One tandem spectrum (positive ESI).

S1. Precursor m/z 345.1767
84.081 12 C5H10N+
129.102 100 C6H13N2O+
130.106 6
139.087 4
222.124 11 C11H16N3O2+ (loss of C3H9NO4)
240.134 26 C11H18N3O3+ (loss of C3H7NO3)
258.145 4 C11H20N3O4+ (loss of C3H5NO2)
345.177 8 precursor
Likely formula C14H24N4O6 ([M+H]+, ion C14H25N4O6+). Likely class: Polypeptides. (p = 0.89). Retention time: 1.5 min.
Possible structures (probability): NCCCCC(NC(=O)C1CCC(=O)N1)C(=O)NC(CO)C(=O)O as [M+H]+: 0.45; Glu-Lys-Ser, NCCCCC(NC(=O)C(N)CCC(=O)O)C(=O)NC(CO)C(=O)O as [M+H-H2O]+: 0.24; other: 0.31

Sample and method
Species: Vipera
Instrument: Q Exactive HF
Preparation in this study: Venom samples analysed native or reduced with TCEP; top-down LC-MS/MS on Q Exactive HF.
Material: venom
Treatment: native (not reduced)
Study: Top-down venomics of 12 turkish viper species
